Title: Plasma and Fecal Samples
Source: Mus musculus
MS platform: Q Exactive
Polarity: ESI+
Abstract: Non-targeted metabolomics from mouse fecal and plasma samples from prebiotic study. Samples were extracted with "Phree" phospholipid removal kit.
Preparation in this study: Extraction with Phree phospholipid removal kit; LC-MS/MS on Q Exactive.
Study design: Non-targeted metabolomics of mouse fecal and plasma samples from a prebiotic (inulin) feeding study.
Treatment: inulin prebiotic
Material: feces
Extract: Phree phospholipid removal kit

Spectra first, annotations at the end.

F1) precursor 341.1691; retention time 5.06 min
81.0707 / 588 = C6H9+; 84.0816 / 617 = C5H10N+; 86.0971 / 2319 = C5H12N+; 93.0704 / 555 = C7H9+; 95.0860 / 749 = C7H11+; 105.0704 / 573 = C8H9+; 109.1015 / 593 = C8H13+; 111.0810 / 609 = C7H11O+; 112.0760 / 519 = C6H10NO+; 126.0554 / 1117 = C6H8NO2+; 137.0600 / 695 = C8H9O2+; 138.0549 / 791 = C7H8NO2+; 140.0708 / 1458 = C7H10NO2+; 154.0865 / 1179 = C8H12NO2+; 164.0709 / 1112 = C9H10NO2+; 166.0501 / 709 = C8H8NO3+; 166.0864 / 3047 = C9H12NO2+; 182.0815 / 10000 = C9H12NO3+; 184.0970 / 561 = C9H14NO3+; 192.0655 / 843 = C10H10NO3+; 210.0764 / 1135 = C10H12NO4+; 251.1394 / 587 = C13H19N2O3+ loss of C3H6O3; 287.1645 / 898; 295.1647 / 2822 = C15H23N2O4+ loss of CH2O2; 297.1436 / 1011; 305.1750 / 770; 323.1861 / 585; 341.1666 / 4851
F2) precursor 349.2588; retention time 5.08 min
79.0549 / 1599 = C6H7+; 81.0706 / 3899 = C6H9+; 83.0862 / 1047 = C6H11+; 85.0655 / 1013 = C5H9O+; 93.0705 / 3477 = C7H9+; 95.0861 / 4358 = C7H11+; 97.0654 / 855 = C6H9O+; 97.1018 / 934 = C7H13+; 105.0704 / 1027 = C8H9+; 107.0860 / 3044 = C8H11+; 109.1017 / 2365 = C8H13+; 119.0859 / 1176 = C9H11+; 121.1016 / 6479 = C9H13+; 123.1172 / 844 = C9H15+; 125.0964 / 1231 = C8H13O+; 131.0858 / 847 = C10H11+; 133.1015 / 1599 = C10H13+; 135.1171 / 5430 = C10H15+; 139.1119 / 1290 = C9H15O+; 145.1014 / 924 = C11H13+; 147.1171 / 1426 = C11H15+; 149.1327 / 1998 = C11H17+; 159.1170 / 1008 = C12H15+; 241.1954 / 1064; 259.2058 / 2693 = C18H27O+ loss of H10O5; 277.2164 / 10000 = C18H29O2+ loss of H8O4; 295.2270 / 4128 = C18H31O3+ loss of 3 H2O; 313.2379 / 853 = C18H33O4+ loss of 2 H2O
F3) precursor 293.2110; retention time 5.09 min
79.0550 / 2676 = C6H7+; 81.0342 / 2194 = C5H5O+; 81.0706 / 4377 = C6H9+; 91.0548 / 2310 = C7H7+; 93.0705 / 3340 = C7H9+; 95.0498 / 3970 = C6H7O+; 95.0861 / 3547 = C7H11+; 99.0810 / 2878 = C6H11O+; 105.0704 / 4224 = C8H9+; 107.0860 / 3257 = C8H11+; 109.0653 / 1475 = C7H9O+; 109.1017 / 1970 = C8H13+; 117.0702 / 1465 = C9H9+; 119.0859 / 2812 = C9H11+; 123.0808 / 7861 = C8H11O+; 131.0858 / 1747 = C10H11+; 133.1014 / 2571 = C10H13+; 135.0806 / 1941 = C9H11O+; 137.0963 / 1565 = C9H13O+; 145.1013 / 1512 = C11H13+; 151.0756 / 3679 = C9H11O2+; 151.1120 / 6860 = C10H15O+; 153.0911 / 2181 = C9H13O2+; 159.1171 / 2627 = C12H15+; 177.1276 / 3865 = C12H17O+; 257.1902 / 2739 = C18H25O+ loss of 2 H2O; 275.2007 / 9492 = C18H27O2+ loss of H2O; 293.2132 / 10000 = precursor
F4) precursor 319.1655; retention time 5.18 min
106.0655 / 316; 124.0760 / 575 = C7H10NO+; 132.0809 / 258; 134.0603 / 224; 136.0758 / 237; 148.0758 / 10000 = C9H10NO+; 149.0839 / 322; 150.0915 / 239; 166.0864 / 9956 = C9H12NO2+; 176.0708 / 525 = C10H10NO2+; 178.0863 / 272; 194.0814 / 6226 = C10H12NO3+; 231.1499 / 395; 259.1444 / 381; 273.1599 / 3257 = C16H21N2O2+ loss of CH2O2; 283.1448 / 233; 291.1702 / 450 = C16H23N2O3+ loss of CO; 301.1547 / 1954 = C17H21N2O3+ loss of H2O; 319.1631 / 395 = precursor
F5) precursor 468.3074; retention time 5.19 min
83.0611 / 348; 93.0452 / 224; 95.0609 / 449 = C5H7N2+; 97.1017 / 202; 110.0717 / 8257 = C5H8N3+; 112.0873 / 215; 156.0770 / 10000 = C6H10N3O2+; 299.1782 / 295; 344.1732 / 487; 404.2907 / 219; 422.3014 / 629 = C23H40N3O4+ loss of CH2O2; 450.2966 / 315; 468.3076 / 9824 = precursor
F6) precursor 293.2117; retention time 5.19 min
79.0549 / 1786 = C6H7+; 81.0706 / 3953 = C6H9+; 91.0549 / 2190 = C7H7+; 93.0705 / 2778 = C7H9+; 95.0498 / 2659 = C6H7O+; 95.0862 / 5269 = C7H11+; 99.0811 / 1508 = C6H11O+; 101.0603 / 5234 = C5H9O2+; 105.0704 / 3694 = C8H9+; 107.0861 / 3174 = C8H11+; 109.0653 / 2035 = C7H9O+; 109.1016 / 2922 = C8H13+; 119.0859 / 3425 = C9H11+; 120.0812 / 1525; 121.1016 / 1598 = C9H13+; 123.0808 / 1580 = C8H11O+; 131.0858 / 2119 = C10H11+; 133.1016 / 2734 = C10H13+; 137.0963 / 2581 = C9H13O+; 145.1013 / 1885 = C11H13+; 147.1171 / 1874 = C11H15+; 151.1120 / 8037 = C10H15O+; 159.1171 / 1876 = C12H15+; 163.1120 / 1989 = C11H15O+; 177.1275 / 1942 = C12H17O+; 257.1901 / 2083 = C18H25O+ loss of 2 H2O; 275.2007 / 10000 = C18H27O2+ loss of H2O; 293.2134 / 8398 = precursor
F7) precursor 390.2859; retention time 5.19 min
86.0607 / 2202 = C4H8NO+; 104.0711 / 10000 = C4H10NO2+; 204.1597 / 1152 = C10H22NO3+; 211.1330 / 287; 276.1808 / 510 = C13H26NO5+; 372.2757 / 218; 390.2854 / 2491 = precursor
F8) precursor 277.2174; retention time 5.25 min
79.0548 / 1989 = C6H7+; 81.0706 / 4182 = C6H9+; 91.0549 / 1547 = C7H7+; 93.0704 / 4358 = C7H9+; 95.0861 / 2527 = C7H11+; 97.1014 / 875 = C7H13+; 105.0705 / 2510 = C8H9+; 107.0860 / 3552 = C8H11+; 109.1018 / 2469 = C8H13+; 119.0859 / 1643 = C9H11+; 121.1015 / 4568 = C9H13+; 123.1168 / 1074 = C9H15+; 133.1013 / 1530 = C10H13+; 135.1170 / 4333 = C10H15+; 137.0459 / 4285; 145.1009 / 1013 = C11H13+; 147.1167 / 1333 = C11H15+; 149.1326 / 1899 = C11H17+; 151.1111 / 882; 161.1322 / 1138 = C12H17+; 163.1121 / 1350 = C11H15O+; 163.1482 / 992 = C12H19+; 171.1158 / 869; 175.1476 / 908 = C13H19+; 231.0609 / 2191; 259.1145 / 1169; 259.2065 / 1628 = C18H27O+ loss of H2O; 277.2161 / 10000 = precursor
F9) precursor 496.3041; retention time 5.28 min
86.0971 / 1207 = C5H12N+; 104.1075 / 3438 = C5H14NO+; 125.0002 / 592 = C2H6O4P+; 184.0736 / 10000 = C5H15NO4P+; 266.1518 / 410 = C11H25NO4P+; 478.2935 / 559 = C23H45NO7P+ loss of H2O
F10) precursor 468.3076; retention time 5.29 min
83.0610 / 271; 93.0453 / 213; 95.0609 / 419 = C5H7N2+; 110.0717 / 7520 = C5H8N3+; 156.0769 / 10000 = C6H10N3O2+; 422.3014 / 464 = C23H40N3O4+ loss of CH2O2; 468.3074 / 8760 = precursor
F11) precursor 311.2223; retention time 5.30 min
79.0550 / 1803 = C6H7+; 81.0706 / 3391 = C6H9+; 91.0549 / 1467 = C7H7+; 93.0705 / 2642 = C7H9+; 95.0861 / 4082 = C7H11+; 99.0810 / 2918 = C6H11O+; 105.0704 / 2237 = C8H9+; 107.0860 / 3008 = C8H11+; 109.1017 / 2677 = C8H13+; 111.0809 / 1464 = C7H11O+; 119.0859 / 2650 = C9H11+; 121.1015 / 2749 = C9H13+; 125.0964 / 6130 = C8H13O+; 131.0857 / 1530 = C10H11+; 133.1014 / 2845 = C10H13+; 135.1171 / 1515 = C10H15+; 139.1118 / 1550 = C9H15O+; 145.1013 / 2028 = C11H13+; 147.1170 / 2090 = C11H15+; 149.0964 / 1724 = C10H13O+; 151.1120 / 2068 = C10H15O+; 156.0115 / 1576; 156.0770 / 1590; 159.1171 / 1719 = C12H15+; 163.1119 / 1748 = C11H15O+; 257.1900 / 1970 = C18H25O+ loss of 3 H2O; 275.2008 / 10000 = C18H27O2+ loss of 2 H2O; 293.2109 / 5947 = C18H29O3+ loss of H2O
F12) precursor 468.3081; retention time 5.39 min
81.0706 / 247; 83.0611 / 203; 95.0609 / 263; 109.1017 / 434 = C8H13+; 110.0717 / 6211 = C5H8N3+; 156.0770 / 10000 = C6H10N3O2+; 173.1174 / 285; 468.3074 / 5020 = precursor
F13) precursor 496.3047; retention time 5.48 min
86.0971 / 1220 = C5H12N+; 104.1075 / 1216 = C5H14NO+; 125.0002 / 584 = C2H6O4P+; 184.0736 / 10000 = C5H15NO4P+; 478.2933 / 742 = C23H45NO7P+ loss of H2O
F14) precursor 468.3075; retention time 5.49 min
83.0610 / 225; 95.0610 / 284; 110.0718 / 6045 = C5H8N3+; 156.0770 / 10000 = C6H10N3O2+; 468.3081 / 5356 = precursor
F15) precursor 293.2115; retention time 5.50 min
79.0550 / 1411 = C6H7+; 81.0706 / 2524 = C6H9+; 85.0655 / 1278 = C5H9O+; 91.0548 / 1367 = C7H7+; 93.0705 / 2338 = C7H9+; 95.0498 / 3733 = C6H7O+; 95.0862 / 3413 = C7H11+; 105.0704 / 1639 = C8H9+; 107.0861 / 1921 = C8H11+; 109.1017 / 1611 = C8H13+; 111.0809 / 1398 = C7H11O+; 119.0859 / 1853 = C9H11+; 121.1016 / 1207 = C9H13+; 123.0808 / 1208 = C8H11O+; 131.0858 / 1372 = C10H11+; 133.1015 / 1599 = C10H13+; 135.1172 / 1179 = C10H15+; 137.0964 / 2585 = C9H13O+; 145.1015 / 1278 = C11H13+; 149.0964 / 1875 = C10H13O+; 151.1121 / 6328 = C10H15O+; 159.1170 / 1406 = C12H15+; 163.1121 / 2515 = C11H15O+; 177.1277 / 1757 = C12H17O+; 223.1324 / 1614 = C13H19O3+ loss of C5H10; 257.1902 / 1263 = C18H25O+ loss of 2 H2O; 275.2006 / 5884 = C18H27O2+ loss of H2O; 293.2109 / 10000 = precursor
F16) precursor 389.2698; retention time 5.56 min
81.0706 / 1323 = C6H9+; 93.0705 / 1385 = C7H9+; 95.0862 / 1970 = C7H11+; 105.0705 / 1768 = C8H9+; 107.0861 / 1859 = C8H11+; 119.0861 / 1450 = C9H11+; 121.1016 / 1790 = C9H13+; 133.1015 / 1937 = C10H13+; 135.1171 / 1609 = C10H15+; 145.1017 / 1717 = C11H13+; 147.1170 / 1917 = C11H15+; 159.1171 / 2978 = C12H15+; 161.1329 / 1538 = C12H17+; 169.0869 / 1395 = C9H13O3+; 173.1327 / 1898 = C13H17+; 179.1068 / 2006 = C11H15O2+; 199.1487 / 1328 = C15H19+; 211.1484 / 1434 = C16H19+; 253.1964 / 1596 = C19H25+; 255.2107 / 1918 = C19H27+; 309.1032 / 1314; 311.1628 / 3687; 329.2481 / 1589 = C22H33O2+ loss of C2H4O2; 335.2376 / 3587 = C24H31O+ loss of 3 H2O; 353.0933 / 1896; 353.2472 / 10000 = C24H33O2+ loss of 2 H2O; 371.1869 / 3336; 371.2577 / 5885 = C24H35O3+ loss of H2O
F17) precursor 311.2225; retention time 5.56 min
79.0550 / 1525 = C6H7+; 81.0706 / 2711 = C6H9+; 83.0863 / 1402 = C6H11+; 91.0549 / 1559 = C7H7+; 93.0706 / 3172 = C7H9+; 95.0862 / 3560 = C7H11+; 99.0810 / 2204 = C6H11O+; 105.0705 / 1991 = C8H9+; 107.0862 / 3028 = C8H11+; 109.1017 / 2110 = C8H13+; 119.0861 / 2193 = C9H11+; 121.1016 / 2647 = C9H13+; 131.0859 / 1612 = C10H11+; 133.1016 / 2821 = C10H13+; 135.1172 / 1648 = C10H15+; 145.1015 / 1848 = C11H13+; 147.1169 / 1632 = C11H15+; 149.0966 / 1351 = C10H13O+; 149.1329 / 1399 = C11H17+; 151.1122 / 1711 = C10H15O+; 159.1170 / 1998 = C12H15+; 161.0965 / 1733 = C11H13O+; 163.1121 / 1449 = C11H15O+; 177.1277 / 1568 = C12H17O+; 179.1072 / 1692 = C11H15O2+; 257.1903 / 2545 = C18H25O+ loss of 3 H2O; 275.2009 / 10000 = C18H27O2+ loss of 2 H2O; 293.2112 / 4831 = C18H29O3+ loss of H2O
F18) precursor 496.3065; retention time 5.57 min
86.0971 / 1024 = C5H12N+; 104.1076 / 1514 = C5H14NO+; 106.0504 / 233; 125.0004 / 394; 184.0737 / 10000 = C5H15NO4P+; 243.1232 / 275; 478.2924 / 352
F19) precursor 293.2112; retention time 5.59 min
79.0549 / 1547 = C6H7+; 81.0706 / 2715 = C6H9+; 91.0548 / 1530 = C7H7+; 93.0705 / 2474 = C7H9+; 95.0498 / 4517 = C6H7O+; 95.0862 / 3049 = C7H11+; 105.0705 / 2244 = C8H9+; 107.0861 / 2551 = C8H11+; 109.1017 / 1440 = C8H13+; 119.0859 / 1929 = C9H11+; 121.1016 / 2009 = C9H13+; 123.0808 / 1328 = C8H11O+; 131.0859 / 1765 = C10H11+; 133.1015 / 2109 = C10H13+; 137.0965 / 1498 = C9H13O+; 145.1014 / 1991 = C11H13+; 147.1170 / 1627 = C11H15+; 149.0965 / 2130 = C10H13O+; 151.1120 / 7637 = C10H15O+; 159.1170 / 1493 = C12H15+; 162.0552 / 1508; 163.1119 / 2664 = C11H15O+; 177.1278 / 1953 = C12H17O+; 219.1497 / 1343; 223.1333 / 1637 = C13H19O3+ loss of C5H10; 257.1899 / 1600 = C18H25O+ loss of 2 H2O; 275.2004 / 7915 = C18H27O2+ loss of H2O; 293.2125 / 10000 = precursor
F20) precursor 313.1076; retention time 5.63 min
211.0755 / 1191 = C14H11O2+; 253.0861 / 10000 = C16H13O3+ loss of C2H4O2; 295.0968 / 338; 313.1073 / 3572 = precursor
F21) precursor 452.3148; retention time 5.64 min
81.0706 / 330 = C6H9+; 83.0611 / 273 = C4H7N2+; 84.0815 / 283; 86.0971 / 322 = C5H12N+; 93.0454 / 185 = C5H5N2+; 93.0706 / 196; 95.0610 / 524 = C5H7N2+; 95.0860 / 258 = C7H11+; 104.1074 / 210; 105.0706 / 180 = C8H9+; 109.1019 / 171; 110.0718 / 8257 = C5H8N3+; 112.0875 / 334; 115.0871 / 179; 116.0712 / 231; 120.0813 / 191; 121.1016 / 242; 124.0396 / 194; 137.0598 / 586 = C8H9O2+; 156.0771 / 6729 = C6H10N3O2+; 369.0664 / 190; 370.0679 / 1031; 388.0814 / 254; 406.3055 / 183; 434.3025 / 194 = C24H40N3O4+ loss of H2O; 452.3143 / 10000 = precursor
F22) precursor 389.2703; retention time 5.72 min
81.0715 / 1086; 93.0705 / 900 = C7H9+; 95.0861 / 1791 = C7H11+; 105.0704 / 897 = C8H9+; 107.0861 / 1022 = C8H11+; 109.1017 / 764 = C8H13+; 119.0860 / 813 = C9H11+; 121.1015 / 970 = C9H13+; 133.1016 / 727 = C10H13+; 135.1172 / 781 = C10H15+; 145.1013 / 1150 = C11H13+; 147.1170 / 885 = C11H15+; 157.1014 / 1356 = C12H13+; 159.1171 / 1223 = C12H15+; 173.1330 / 669 = C13H17+; 183.1175 / 667 = C14H15+; 185.1327 / 712 = C14H17+; 197.1326 / 1023 = C15H17+; 199.1486 / 739 = C15H19+; 211.1486 / 1111 = C16H19+; 225.1641 / 847 = C17H21+; 245.1539 / 681 = C16H21O2+; 311.2012 / 656 = C21H27O2+ loss of C3H10O2; 317.2270 / 1243 = C24H29+ loss of H8O4; 335.2377 / 2795 = C24H31O+ loss of 3 H2O; 341.2482 / 713 = C23H33O2+ loss of CH4O2; 353.2478 / 10000 = C24H33O2+ loss of 2 H2O; 371.2587 / 7012 = C24H35O3+ loss of H2O

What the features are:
F1 (341.1691): Ion formula C16H25N2O6+; adduct and structure open. Likely class: Carboxylic acids and derivatives. Confidence 0.99.
F2 (349.2588): Ion C18H37O6+, likely [M+H]+ of C18H36O6; structure open. Likely class: Fatty Acyls. Confidence 0.97.
Possible structures for C18H36O6 [M+H]+ (probability): 0.19 9,10,12,13-Tetrahydroxyoctadecanoic acid, CCCCCC(O)C(O)CC(O)C(O)CCCCCCCC(=O)O; 0.05 O=C(O)CCCCCCCC(O)CCC(O)C(O)CCCCCO (in silico); 0.76 not listed
F3 (293.2110): Ion formula C18H29O3+; adduct and structure open. Likely class: Fatty Acyls. Confidence 1.00.
F4 (319.1655): Ion C17H23N2O4+, likely [M+H]+ of C17H22N2O4; structure open.
F5 (468.3074): Ion formula C24H42N3O6+; adduct and structure open. Likely class: Carboxylic acids and derivatives. Confidence 1.00.
F6 (293.2117): Level 4: C18H29O3+.
F7 (390.2859): Ion formula C20H40NO6+; adduct and structure open. Another ion of the same compound would help confirm this. Confidence 0.92.
F8 (277.2174): Precursor ion composition C18H29O2+; no structure assigned.
F9 (496.3041): [M+H]+ of PC 15:0, C23H46NO8P.
F10 (468.3076): Ion formula C24H42N3O6+; adduct and structure open. Likely class: Carboxylic acids and derivatives. Confidence 1.00.
F11 (311.2223): Ion formula C18H31O4+; adduct and structure open. Likely class: Fatty Acyls.
F12 (468.3081): Ion formula C24H42N3O6+; adduct and structure open. Likely class: Carboxylic acids and derivatives. Confidence 1.00.
F13 (496.3047): [M+H]+ of PC 15:0, C23H46NO8P. Confidence 0.95.
F14 (468.3075): Ion formula C24H42N3O6+; adduct and structure open. Likely class: Carboxylic acids and derivatives.
F15 (293.2115): Ion formula C18H29O3+; adduct and structure open.
F16 (389.2698): Ion formula C24H37O4+; adduct and structure open. Likely class: Steroids and steroid derivatives. Confidence 0.99.
F17 (311.2225): Ion formula C18H31O4+; adduct and structure open. Likely class: Fatty Acyls. Confidence 1.00.
F18 (496.3065): [M+H]+ of PC 15:0, C23H46NO8P.
F19 (293.2112): The ion is best explained as C18H29O3+. Possibly an in-source product of F17.
F20 (313.1076): Best ion formula, uncertain: C18H17O5+.
Possible structures for C18H16O5 [M+H]+ (probability): 0.26 Combretastatin D-1, O=C1CCc2ccc(O)c(c2)Oc2ccc(cc2)C2OC2CO1; 0.04 O=C1CCc2ccc(O)c(c2)Oc2cccc(c2)C2OC2CO1; 0.70 not listed
F21 (452.3148): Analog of FA 18:1 amide of histidine; mass difference +31.9898, +O2. Likely C24H41N3O5, observed as [M+H]+. Likely change: two more oxygens. The link is tentative.
F22 (389.2703): Ion formula C24H37O4+; adduct and structure open. Likely class: Steroids and steroid derivatives.
